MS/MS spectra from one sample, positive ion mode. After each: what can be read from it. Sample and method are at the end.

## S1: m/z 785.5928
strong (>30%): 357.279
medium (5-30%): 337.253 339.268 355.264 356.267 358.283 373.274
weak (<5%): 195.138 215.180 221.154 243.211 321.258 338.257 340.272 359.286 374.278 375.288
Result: Composition C48H81O8+; not identified further. RT = 6.1 min.
Annotated peaks: 373.274 = C24H37O3+; 357.279 = C24H37O2+; 355.264 = C24H35O2+; 339.268 = C24H35O+; 337.253 = C24H33O+
Possible structures for C24H40O4 [2M+H]+ (probability): Deoxycholic acid, CC(CCC(=O)O)C1CCC2C3CCC4CC(O)CCC4(C)C3CC(O)C12C 0.30; ChenoDeoxyCholic acid, CC(CCC(=O)O)C1CCC2C3C(O)CC4CC(O)CCC4(C)C3CCC12C 0.13; Hyodeoxycholic acid, CC(CCC(=O)O)C1CCC2C3CC(O)C4CC(O)CCC4(C)C3CCC12C 0.05; CC(CCC(=O)O)C1CCC2C3CCC4CC(O)CCC4(C)C3C(O)CC12C 0.04; 1beta,3alpha-Dihydroxy-5beta-cholan-24-oic Acid, CC(CCC(=O)O)C1CCC2C3CCC4CC(O)CC(O)C4(C)C3CCC12C 0.03; other 0.45

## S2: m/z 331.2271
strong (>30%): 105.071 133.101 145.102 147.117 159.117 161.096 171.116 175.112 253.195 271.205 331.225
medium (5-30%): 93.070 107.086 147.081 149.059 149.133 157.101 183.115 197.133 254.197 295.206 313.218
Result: Composition C21H31O3+; not identified further. RT = 4.4 min.
Annotated peaks: 331.225 = C21H31O3+ precursor; 295.206 = C21H27O+ loss of 2 H2O; 253.195 = C19H25+ loss of C2H6O3; 197.133 = C15H17+; 175.112 = C12H15O+; 161.096 = C11H13O+; 159.117 = C12H15+; 157.101 = C12H13+; 149.133 = C11H17+; 147.117 = C11H15+; 147.081 = C10H11O+; 145.102 = C11H13+; 133.101 = C10H13+; 107.086 = C8H11+; 105.071 = C8H9+; 93.070 = C7H9+
Possible structures for C21H30O3 [M+H]+ (probability): CC(=O)OC1CCC2(C)C(CCC3C4=CCC(=O)C4(C)CCC32)C1 0.11; CC(=O)OC1CCC2(C)C(CCC3C4=CC(=O)CC4(C)CCC32)C1 0.07; CC(=O)OC1CCC2(C)C(CCC3C4CCC(=O)C(C)=C4CC32)C1 0.05; CC(=O)OC1CCC2(C)C3=CC(=O)C4(C)CCCC4C3CCC2C1 0.04; other 0.73

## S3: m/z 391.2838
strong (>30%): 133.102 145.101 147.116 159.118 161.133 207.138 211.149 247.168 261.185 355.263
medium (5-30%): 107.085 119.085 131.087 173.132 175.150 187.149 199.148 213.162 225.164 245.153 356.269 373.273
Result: cholic acid, C24H40O5, [M+H-H2O]+, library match (level 2). SMILES CC(CCC(=O)O)C1CCC2C3C(O)CC4CC(O)CCC4(C)C3CC(O)C12C No standard was run, so an isomer is possible. RT = 4.8 min.
Annotated peaks: 373.273 = C24H37O3+ loss of H2O; 355.263 = C24H35O2+ loss of 2 H2O; 261.185 = C17H25O2+; 211.149 = C16H19+; 207.138 = C13H19O2+; 199.148 = C15H19+; 187.149 = C14H19+; 173.132 = C13H17+; 161.133 = C12H17+; 159.118 = C12H15+; 147.116 = C11H15+; 145.101 = C11H13+; 133.102 = C10H13+; 119.085 = C9H11+; 107.085 = C8H11+

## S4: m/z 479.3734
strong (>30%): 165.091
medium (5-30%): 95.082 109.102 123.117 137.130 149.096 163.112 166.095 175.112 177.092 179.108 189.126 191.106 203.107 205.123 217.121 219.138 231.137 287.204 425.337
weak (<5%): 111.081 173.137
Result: C29H51O5+; most likely C29H50O5 as [M+H]+. No structure assigned. RT = 6.9 min.
Annotated peaks: 219.138 = C14H19O2+; 205.123 = C13H17O2+; 203.107 = C13H15O2+; 175.112 = C12H15O+; 165.091 = C10H13O2+; 163.112 = C11H15O+; 149.096 = C10H13O+; 123.117 = C9H15+; 111.081 = C7H11O+; 109.102 = C8H13+
Possible structures for C29H50O5 [M+H]+ (probability): Cc1c(C)c2c(c(C)c1O)CCC(C)(CCCC(C)CCCC(C)(O)CCC(O)C(C)(C)O)O2 0.29; Cc1c(C)c2c(c(C)c1O)CCC(C)(CCCC(CO)CCCC(CO)CCCC(C)CO)O2 0.09; CCC(O)C(O)CCC(C)(O)CCCC(C)CCCC1(C)CCc2c(C)c(O)c(C)c(C)c2O1 0.08; other 0.54

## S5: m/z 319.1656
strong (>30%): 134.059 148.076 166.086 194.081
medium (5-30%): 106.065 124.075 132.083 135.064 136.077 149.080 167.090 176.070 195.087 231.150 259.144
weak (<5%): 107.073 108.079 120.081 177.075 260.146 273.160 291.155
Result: C17H23N2O4+; most likely C17H22N2O4 as [M+H]+. No structure assigned. RT = 4.0 min.
Annotated peaks: 273.160 = C16H21N2O2+ loss of CH2O2; 259.144 = C15H19N2O2+ loss of C2H4O2; 231.150 = C14H19N2O+ loss of C3H4O3; 194.081 = C10H12NO3+; 176.070 = C10H10NO2+; 166.086 = C9H12NO2+; 148.076 = C9H10NO+; 134.059 = C8H8NO+; 124.075 = C7H10NO+; 106.065 = C7H8N+

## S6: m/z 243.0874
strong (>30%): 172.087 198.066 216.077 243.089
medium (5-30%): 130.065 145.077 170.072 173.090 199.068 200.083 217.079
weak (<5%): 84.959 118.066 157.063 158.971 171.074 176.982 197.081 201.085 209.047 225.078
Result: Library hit: lumichrome; C12H10N4O2; [M+H]+; Cc1cc2nc3nc(O)nc(O)c3nc2cc1C. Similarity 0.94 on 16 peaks. RT = 3.7 min.
Annotated peaks: 243.089 = C12H11N4O2+ precursor; 216.077 = C11H10N3O2+ loss of HCN; 198.066 = C11H8N3O+ loss of CH3NO; 172.087 = C10H10N3+ loss of C2HNO2; 170.072 = C10H8N3+ loss of C2H3NO2; 145.077 = C9H9N2+ loss of C3H2N2O2; 130.065 = C9H8N+; 118.066 = C8H8N+

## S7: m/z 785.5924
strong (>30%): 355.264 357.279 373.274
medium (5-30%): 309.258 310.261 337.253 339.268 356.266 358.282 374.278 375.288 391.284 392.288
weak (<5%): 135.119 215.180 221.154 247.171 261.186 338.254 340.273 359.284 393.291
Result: Composition C48H81O8+; not identified further. RT = 5.8 min.
Annotated peaks: 391.284 = C24H39O4+; 373.274 = C24H37O3+; 357.279 = C24H37O2+; 355.264 = C24H35O2+; 339.268 = C24H35O+; 337.253 = C24H33O+; 309.258 = C23H33+
Possible structures for C24H40O4 [2M+H]+ (probability): Deoxycholic acid, CC(CCC(=O)O)C1CCC2C3CCC4CC(O)CCC4(C)C3CC(O)C12C 0.30; ChenoDeoxyCholic acid, CC(CCC(=O)O)C1CCC2C3C(O)CC4CC(O)CCC4(C)C3CCC12C 0.13; Hyodeoxycholic acid, CC(CCC(=O)O)C1CCC2C3CC(O)C4CC(O)CCC4(C)C3CCC12C 0.05; CC(CCC(=O)O)C1CCC2C3CCC4CC(O)CCC4(C)C3C(O)CC12C 0.04; 1beta,3alpha-Dihydroxy-5beta-cholan-24-oic Acid, CC(CCC(=O)O)C1CCC2C3CCC4CC(O)CC(O)C4(C)C3CCC12C 0.03; other 0.45

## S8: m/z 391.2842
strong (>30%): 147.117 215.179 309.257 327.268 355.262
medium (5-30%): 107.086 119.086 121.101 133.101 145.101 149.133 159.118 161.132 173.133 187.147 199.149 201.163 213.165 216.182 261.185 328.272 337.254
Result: Putatively 12-Ketolithocholic acid (C24H38O4, [M+H]+): CC(CCC(=O)O)C1CCC2C3CCC4CC(O)CCC4(C)C3CC(=O)C12C. RT = 5.5 min.
Annotated peaks: 337.254 = C24H33O+ loss of 3 H2O; 327.268 = C23H35O+ loss of CH2O2 + H2O; 309.257 = C23H33+ loss of CH6O4; 261.185 = C17H25O2+; 215.179 = C16H23+; 213.165 = C16H21+; 201.163 = C15H21+; 199.149 = C15H19+; 187.147 = C14H19+; 173.133 = C13H17+; 161.132 = C12H17+; 159.118 = C12H15+; 149.133 = C11H17+; 147.117 = C11H15+; 145.101 = C11H13+; 133.101 = C10H13+; 121.101 = C9H13+; 119.086 = C9H11+; 107.086 = C8H11+

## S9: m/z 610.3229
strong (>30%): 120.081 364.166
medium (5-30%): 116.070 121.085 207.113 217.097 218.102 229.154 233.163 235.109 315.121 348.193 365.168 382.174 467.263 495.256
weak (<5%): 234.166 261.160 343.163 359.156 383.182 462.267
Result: C32H44N5O7+; most likely C32H43N5O7 as [M+H]+. No structure assigned. RT = 4.2 min.
Annotated peaks: 467.263 = C23H37N3O7+•; 462.267 = C30H32N5+; 383.182 = C18H27N2O7+; 382.174 = C18H26N2O7+•; 364.166 = C21H22N3O3+; 348.193 = C18H26N3O4+; 229.154 = C11H21N2O3+; 217.097 = C12H13N2O2+; 207.113 = C11H15N2O2+; 120.081 = C8H10N+; 116.070 = C5H10NO2+
Possible structures for C32H43N5O7 [M+H]+ (probability): CC(C)CC(NC(=O)C(Cc1ccccc1)NC(=O)C(CO)NC(=O)C(N)Cc1ccccc1)C(=O)N1CCCC1C(=O)O (in silico) 0.14; CCC(C)C(NC(=O)C(Cc1ccccc1)NC(=O)C(CO)NC(=O)C(N)Cc1ccccc1)C(=O)N1CCCC1C(=O)O (in silico) 0.10; other 0.76

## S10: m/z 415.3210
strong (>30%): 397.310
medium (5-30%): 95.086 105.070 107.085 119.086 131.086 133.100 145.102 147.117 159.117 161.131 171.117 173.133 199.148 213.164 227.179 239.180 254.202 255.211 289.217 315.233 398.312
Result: Composition C27H43O3+; not identified further. RT = 6.2 min.
Annotated peaks: 397.310 = C27H41O2+ loss of H2O; 315.233 = C21H31O2+; 289.217 = C19H29O2+; 255.211 = C19H27+; 254.202 = C19H26+•; 239.180 = C18H23+; 227.179 = C17H23+; 213.164 = C16H21+; 199.148 = C15H19+; 173.133 = C13H17+; 171.117 = C13H15+; 159.117 = C12H15+; 147.117 = C11H15+; 145.102 = C11H13+; 131.086 = C10H11+; 119.086 = C9H11+; 107.085 = C8H11+; 105.070 = C8H9+; 95.086 = C7H11+
Possible structures for C27H46O5 [M+H-2H2O]+ (probability): trihydroxycholestanoic acid, CC(CCCC(C)C1CCC2C3C(O)CC4CC(O)CCC4(C)C3CC(O)C12C)C(=O)O 0.14; other 0.86

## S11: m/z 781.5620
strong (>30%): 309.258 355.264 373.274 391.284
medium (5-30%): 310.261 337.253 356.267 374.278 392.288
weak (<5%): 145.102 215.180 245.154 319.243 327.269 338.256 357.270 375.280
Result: Composition C48H77O8+; not identified further. RT = 5.8 min.
Annotated peaks: 391.284 = C24H39O4+; 373.274 = C24H37O3+; 355.264 = C24H35O2+; 337.253 = C24H33O+; 309.258 = C23H33+

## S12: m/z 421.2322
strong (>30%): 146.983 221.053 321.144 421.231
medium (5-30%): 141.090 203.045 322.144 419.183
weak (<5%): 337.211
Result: C18H39O7P, seen as [M+Na]+. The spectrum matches Tri(butoxyethyl)phosphate, CCCCOCCOP(=O)(OCCOCCCC)OCCOCCCC (MSI level 2). No standard was run, so an isomer is possible. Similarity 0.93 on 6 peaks. RT = 6.9 min.
Annotated peaks: 421.231 = C18H39NaO7P+ precursor; 321.144 = C12H27NaO6P+; 203.045 = C6H13NaO4P+

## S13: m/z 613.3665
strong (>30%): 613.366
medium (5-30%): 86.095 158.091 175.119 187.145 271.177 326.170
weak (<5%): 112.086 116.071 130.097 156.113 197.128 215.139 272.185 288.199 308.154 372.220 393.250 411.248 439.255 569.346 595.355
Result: C27H49N8O8+; most likely C27H48N8O8 as [M+H]+. No structure assigned. RT = 3.4 min.
Annotated peaks: 613.366 = C27H49N8O8+ precursor; 595.355 = C27H47N8O7+ loss of H2O; 439.255 = C21H35N4O6+; 411.248 = C21H35N2O6+; 393.250 = C20H33N4O4+; 372.220 = C11H30N7O7+; 272.185 = C14H26NO4+; 271.177 = C12H23N4O3+; 215.139 = C10H19N2O3+; 197.128 = C10H17N2O2+; 187.145 = C9H19N2O2+; 175.119 = C6H15N4O2+; 156.113 = C7H14N3O+; 116.071 = C5H10NO2+

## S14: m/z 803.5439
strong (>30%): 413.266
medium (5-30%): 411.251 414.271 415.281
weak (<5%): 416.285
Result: Composition C48H76NaO8+; not identified further. RT = 5.6 min.
Annotated peaks: 415.281 = C24H40NaO4+; 413.266 = C24H38NaO4+; 411.251 = C24H36NaO4+

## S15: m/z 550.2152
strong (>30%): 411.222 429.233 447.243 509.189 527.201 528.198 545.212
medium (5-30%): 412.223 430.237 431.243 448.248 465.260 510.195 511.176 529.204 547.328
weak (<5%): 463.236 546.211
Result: No confident match or formula. RT = 5.1 min

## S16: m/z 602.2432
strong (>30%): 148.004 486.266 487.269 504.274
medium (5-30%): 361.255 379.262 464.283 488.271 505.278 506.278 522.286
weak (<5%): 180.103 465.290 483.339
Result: [M+Na]+ of C26H45NO9S2; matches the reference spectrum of CC(CCC(=O)NCCS(=O)(=O)O)C1CCC2C3CCC4CC(OS(=O)(=O)O)CCC4(C)C3CC(O)C12C. The isomer CC(CCC(=O)NCCS(=O)(=O)O)C1CCC2C3C(O)CC4CC(OS(=O)(=O)O)CCC4(C)C3CCC12C fits about as well. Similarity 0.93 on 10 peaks. RT = 4.6 min.
Annotated peaks: 522.286 = C26H45NNaO6S+ loss of SO3; 486.266 = C22H41NNaO9+; 148.004 = C2H7NNaO3S+

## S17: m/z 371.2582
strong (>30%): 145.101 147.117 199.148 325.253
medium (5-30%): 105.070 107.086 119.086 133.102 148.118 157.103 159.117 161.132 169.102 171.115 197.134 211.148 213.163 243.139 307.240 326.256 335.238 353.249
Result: Composition C24H35O3+; not identified further. RT = 5.9 min.
Annotated peaks: 353.249 = C24H33O2+ loss of H2O; 335.238 = C24H31O+ loss of 2 H2O; 325.253 = C23H33O+ loss of CH2O2; 243.139 = C16H19O2+; 213.163 = C16H21+; 211.148 = C16H19+; 199.148 = C15H19+; 169.102 = C13H13+; 161.132 = C12H17+; 159.117 = C12H15+; 147.117 = C11H15+; 145.101 = C11H13+; 133.102 = C10H13+; 119.086 = C9H11+; 107.086 = C8H11+; 105.070 = C8H9+

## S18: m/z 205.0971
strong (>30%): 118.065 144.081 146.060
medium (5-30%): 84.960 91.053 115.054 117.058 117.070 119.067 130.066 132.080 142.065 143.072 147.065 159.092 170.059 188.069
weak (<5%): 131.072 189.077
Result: [M+H]+ of Tryptophan (C11H12N2O2); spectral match. c1ccc2c(CC(N)C(=O)O)c[nH]c2c1 Stereochemistry is not determined. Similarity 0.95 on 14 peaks. RT = 1.4 min.
Annotated peaks: 159.092 = C10H11N2+ tryptophan immonium; 146.060 = C9H8NO+ loss of C2H5NO; 144.081 = C10H10N+ loss of CH3NO2; 143.072 = C10H9N+•; 142.065 = C10H8N+ loss of CH5NO2; 132.080 = C9H10N+ (*Cc1c[nH]c2ccccc12); 130.066 = C9H8N+ indolylmethyl (quinolinium); 118.065 = C8H8N+ (*c1c[nH]c2ccccc12); 117.070 = C9H9+ loss of C2H4N2O2; 115.054 = C9H7+ loss of C2H6N2O2; 91.053 = C7H7+

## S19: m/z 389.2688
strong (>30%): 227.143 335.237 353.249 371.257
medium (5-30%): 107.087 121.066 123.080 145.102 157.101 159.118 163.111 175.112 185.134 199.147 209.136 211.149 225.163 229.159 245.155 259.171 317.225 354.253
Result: Composition C24H37O4+; not identified further. RT = 4.8 min.
Annotated peaks: 371.257 = C24H35O3+ loss of H2O; 353.249 = C24H33O2+ loss of 2 H2O; 335.237 = C24H31O+ loss of 3 H2O; 317.225 = C24H29+ loss of H8O4; 229.159 = C16H21O+; 227.143 = C16H19O+; 211.149 = C16H19+; 199.147 = C15H19+; 185.134 = C14H17+; 175.112 = C12H15O+; 159.118 = C12H15+; 157.101 = C12H13+; 145.102 = C11H13+; 123.080 = C8H11O+

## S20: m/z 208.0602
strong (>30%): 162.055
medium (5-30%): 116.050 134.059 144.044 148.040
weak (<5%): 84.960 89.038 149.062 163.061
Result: C10H10NO4+; most likely C10H9NO4 as [M+H]+. No structure assigned. RT = 2.5 min.
Annotated peaks: 162.055 = C9H8NO2+ loss of CH2O2; 148.040 = C8H6NO2+ loss of C2H4O2; 144.044 = C9H6NO+ loss of CH2O2 + H2O; 134.059 = C8H8NO+ loss of C2H2O3; 116.050 = C8H6N+ loss of C2H4O4
Possible structures for C10H9NO4 [M+H]+ (probability): 2-(7-hydroxy-2-oxo-1,3-dihydroindol-3-yl)acetic acid, O=C(O)CC1C(=O)Nc2c(O)cccc21 0.14; 2-(6-hydroxy-2-oxo-1,3-dihydroindol-3-yl)acetic acid, O=C(O)CC1C(=O)Nc2cc(O)ccc21 0.05; 2-(5-hydroxy-2-oxo-1,3-dihydroindol-3-yl)acetic acid, O=C(O)CC1C(=O)Nc2ccc(O)cc21 (in silico) 0.03; other 0.78

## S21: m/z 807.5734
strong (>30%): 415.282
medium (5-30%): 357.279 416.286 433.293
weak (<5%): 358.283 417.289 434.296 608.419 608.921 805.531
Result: Composition C48H80NaO8+; not identified further. RT = 6.1 min.
Annotated peaks: 433.293 = C24H42NaO5+; 415.282 = C24H40NaO4+; 357.279 = C24H37O2+

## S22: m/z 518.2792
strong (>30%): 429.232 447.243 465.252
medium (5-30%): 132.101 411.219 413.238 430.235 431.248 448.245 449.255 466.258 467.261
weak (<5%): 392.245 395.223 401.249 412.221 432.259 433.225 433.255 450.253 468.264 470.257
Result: Unassigned. RT = 5.8 min

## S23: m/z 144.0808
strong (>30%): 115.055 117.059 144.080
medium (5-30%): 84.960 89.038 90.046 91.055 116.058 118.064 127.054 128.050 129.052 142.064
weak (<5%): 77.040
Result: Composition C10H10N+; not identified further. RT = 1.8 min.
Annotated peaks: 144.080 = C10H10N+ precursor; 128.050 = C9H6N+ loss of CH4; 127.054 = C10H7+ loss of NH3; 115.055 = C9H7+ loss of CH3N; 91.055 = C7H7+ loss of C3H3N; 89.038 = C7H5+ loss of C3H5N

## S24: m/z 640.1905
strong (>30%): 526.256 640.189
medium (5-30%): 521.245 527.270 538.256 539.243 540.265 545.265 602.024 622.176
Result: Unassigned. RT = 4.6 min

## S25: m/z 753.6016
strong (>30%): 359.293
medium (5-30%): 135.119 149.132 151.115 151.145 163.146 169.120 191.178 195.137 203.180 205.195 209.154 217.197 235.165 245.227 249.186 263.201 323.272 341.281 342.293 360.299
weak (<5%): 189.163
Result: Composition C48H81O6+; not identified further. Likely class: Steroids and steroid derivatives. RT = 7.1 min.
Annotated peaks: 359.293 = C24H39O2+; 323.272 = C24H35+; 263.201 = C17H27O2+; 249.186 = C16H25O2+; 245.227 = C18H29+; 209.154 = C13H21O2+; 205.195 = C15H25+; 203.180 = C15H23+; 195.137 = C12H19O2+; 189.163 = C14H21+; 149.132 = C11H17+

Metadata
Organism: Acinonyx jubatus
MS platform: maXis
Preparation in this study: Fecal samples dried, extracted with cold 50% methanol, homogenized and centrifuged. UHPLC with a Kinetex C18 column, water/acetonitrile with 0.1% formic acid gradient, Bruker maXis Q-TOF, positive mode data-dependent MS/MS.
Method: C18 UHPLC, maXis Q-TOF, positive mode
Extract: 50% methanol
Treatment: diet transition phase 1
Material: feces
Project: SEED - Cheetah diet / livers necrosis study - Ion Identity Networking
